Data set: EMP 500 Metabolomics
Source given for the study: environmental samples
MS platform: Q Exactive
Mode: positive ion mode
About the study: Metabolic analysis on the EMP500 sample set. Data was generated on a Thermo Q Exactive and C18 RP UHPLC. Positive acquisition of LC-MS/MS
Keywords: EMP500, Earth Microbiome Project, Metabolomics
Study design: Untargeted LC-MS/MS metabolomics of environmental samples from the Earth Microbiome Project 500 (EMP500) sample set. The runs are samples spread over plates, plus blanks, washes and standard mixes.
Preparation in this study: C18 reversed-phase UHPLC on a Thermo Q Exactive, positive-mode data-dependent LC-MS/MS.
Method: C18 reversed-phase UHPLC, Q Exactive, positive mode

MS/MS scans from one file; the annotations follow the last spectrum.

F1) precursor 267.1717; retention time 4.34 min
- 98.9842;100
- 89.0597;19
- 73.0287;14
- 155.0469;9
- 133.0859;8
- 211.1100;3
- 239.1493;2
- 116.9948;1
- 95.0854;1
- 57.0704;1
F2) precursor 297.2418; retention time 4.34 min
- 279.2313;100 C18H31O2+ loss of H2O
- 109.1012;97 C8H13+
- 87.0442;78 C4H7O2+
- 149.1325;48 C11H17+
- 95.0855;46 C7H11+
- 137.0961;39 C9H13O+
- 123.1169;30 C9H15+
- 69.0702;29 C5H9+
- 121.1013;27 C9H13+
- 265.1794;27
- 81.0700;23 C6H9+
- 261.2209;21 C18H29O+ loss of 2 H2O
- 107.0857;21 C8H11+
- 139.1119;19 C9H15O+
F3) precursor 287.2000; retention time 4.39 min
- 213.1638;100 C16H21+ loss of C3H6O2
- 287.2001;72 precursor
- 117.0699;47 C9H9+
- 227.1795;39 C17H23+ loss of C2H4O2
- 171.1168;35 C13H15+
- 131.0856;35 C10H11+
- 143.0855;34 C11H11+
- 129.0698;33 C10H9+
- 255.1745;30 C18H23O+ loss of CH4O
- 145.1013;30 C11H13+
- 157.1014;29 C12H13+
- 91.0543;23 C7H7+
- 173.1324;23 C13H17+
- 237.1640;20 C18H21+ loss of CH6O2
F4) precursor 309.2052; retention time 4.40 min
- 115.0391;100 C5H7O3+
- 85.0285;99 C4H5O2+
- 221.1175;96 C13H17O3+ loss of C5H12O
- 89.0598;49
- 175.1118;31 C12H15O+
- 151.0966;31 C6H15O4+
- 57.0704;27 C4H9+
- 87.0442;18 C4H7O2+
- 253.1431;17 C14H21O4+ loss of C4H8
- 193.1227;15 C12H17O2+
- 203.1066;12
- 71.0858;11 C5H11+
- 133.0861;11
- 309.2045;11 precursor
F5) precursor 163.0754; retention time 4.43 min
- 105.0336;100 C7H5O+ loss of C3H6O
- 163.0755;29 precursor
- 100.0244;27
- 118.0349;10
- 134.0812;4
- 87.0443;4
- 117.0546;4
- 106.0368;4
- 82.0139;3
- 146.0812;3
- 69.0338;3
- 119.0177;2
- 123.0399;2
- 99.0443;2
F6) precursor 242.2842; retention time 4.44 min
- 242.2843;100 precursor
- 57.0704;43 C4H9+
- 71.0859;31 C5H11+
- 85.1013;19 C6H13+
- 116.0708;1
- 69.0703;1
- 58.0737;1
- 99.1167;1
- 72.0892;1
- 83.0857;1
F7) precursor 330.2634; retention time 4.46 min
- 76.0395;100 C2H6NO2+
- 271.1689;28
- 312.2527;18 C18H34NO3+ loss of H2O
- 81.0699;12 C6H9+
- 121.1012;11 C9H13+
- 149.0600;11
- 83.0856;11 C6H11+
- 97.1014;11 C7H13+
- 135.1170;10 C10H15+
- 69.0702;8 C5H9+
- 95.0854;8 C7H11+
- 219.2102;7 C16H27+
- 57.0703;7 C4H9+
- 109.1011;7 C8H13+
F8) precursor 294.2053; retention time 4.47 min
- 221.1173;100 C13H17O3+ loss of C4H11N
- 203.1065;47
- 57.0704;34 C4H9+
- 161.0959;34 C11H13O+
- 107.0857;20 C8H11+
- 165.0548;20 C9H9O3+
- 81.0701;15 C6H9+
- 121.1012;15 C9H13+
- 109.1013;15 C8H13+
- 95.0855;9 C7H11+
- 277.2138;9
- 89.0598;9
- 149.0233;8 C8H5O3+
- 93.0702;8 C7H9+
F9) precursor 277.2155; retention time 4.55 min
- 277.2158;100 precursor
- 151.1116;95 C10H15O+
- 81.0336;78 C5H5O+
- 81.0700;77 C6H9+
- 93.0699;76 C7H9+
- 67.0545;68 C5H7+
- 95.0492;64 C6H7O+
- 69.0701;62 C5H9+
- 95.0856;55 C7H11+
- 107.0854;49 C8H11+
- 79.0544;47 C6H7+
- 235.1692;45 C15H23O2+ loss of C3H6
- 133.1011;41
- 105.0699;39 C8H9+
F10) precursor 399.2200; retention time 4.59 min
- 89.0597;100 C4H9O2+
- 73.0286;75 C3H5O2+
- 133.0858;42
- 151.0965;13 C6H15O4+
- 57.0702;11 C4H9+
- 199.0732;8
- 71.0858;7 C5H11+
- 177.1125;7 C8H17O4+
- 357.1471;6
- 85.1013;4 C6H13+
- 85.0285;4
- 87.0441;4
- 107.0703;4
- 319.2840;3
F11) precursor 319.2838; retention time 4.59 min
- 89.0597;100
- 57.0703;41 C4H9+
- 151.0966;27 C6H15O4+
- 71.0858;27 C5H11+
- 85.1012;22 C6H13+
- 133.0856;15
- 107.0703;6 C4H11O3+
- 189.1280;4
- 109.1016;3
- 69.0705;2
- 261.1290;2
- 259.1678;2
- 105.0698;2
- 208.1093;2
F12) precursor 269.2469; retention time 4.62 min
- 109.1012;100 C8H13+
- 123.1167;74 C9H15+
- 69.0701;69 C5H9+
- 137.1324;46 C10H17+
- 95.0855;36 C7H11+
- 83.0856;34 C6H11+
- 149.1325;28
- 127.1116;27 C8H15O+
- 191.1790;27 C14H23+ loss of C3H10O2
- 135.1169;27 C10H15+
- 163.1479;26
- 111.1169;24 C8H15+
- 121.1012;24 C9H13+
- 107.0854;23 C8H11+

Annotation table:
F1 (267.1717): No confident match or formula.
F2 (297.2418): Composition C18H33O3+; not identified further.
F3 (287.2000): Composition C19H27O2+; not identified further.
F4 (309.2052): Composition C18H29O4+; not identified further.
F5 (163.0754): Composition C10H11O2+; not identified further.
Ranked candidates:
Benzoylacetone, CC(=O)CC(=O)c1ccccc1 as [M+H]+: 30%
Allyl benzoate, C=CCOC(=O)c1ccccc1 as [M+H]+: 7%
3-hydroxypropyl benzoate, O=C(OCCCO)c1ccccc1 as [M+H-H2O]+: 5%
2-hydroxypropyl benzoate, CC(O)COC(=O)c1ccccc1 as [M+H-H2O]+: 4%
none of these: 54%
F6 (242.2842): Composition C16H36N+; not identified further. Class: Organonitrogen compounds.
F7 (330.2634): C18H35NO4, seen as [M+H]+. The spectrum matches 3-hydroxyhexadecanoyl glycine, CCCCCCCCCCCCCC(O)CC(=O)NCC(=O)O (MSI level 2). The spectrum does not place double bonds or branches. Belongs to Carboxylic acids and derivatives.
F8 (294.2053): Best ion formula, uncertain: C17H28NO3+. This ion alone may not settle the call.
F9 (277.2155): Composition C18H29O2+; not identified further.
F10 (399.2200): Likely formula C17H34O10 ([M+H]+, ion C17H35O10+).
Ranked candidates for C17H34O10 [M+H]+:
O=COCCOCCOCCOCCOCCOCCOCCOCCO (in silico): 17%
O=C(O)CCOCCOCCOCCOCCOCCOCCOCCO: 15%
none of these: 68%
F11 (319.2838): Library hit: Triethylene Glycol Monododecyl Ether; C18H38O4; [M+H]+; C(COCCCCCCCCCCCC)OCCOCCO. Branching and double-bond position are not determined by this spectrum.
F12 (269.2469): Likely formula C17H32O2 ([M+H]+, ion C17H33O2+).
Ranked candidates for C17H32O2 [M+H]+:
CC(O)CC1C(C)(O)CCC2C(C)(C)CCCC21C: 16%
none of these: 84%
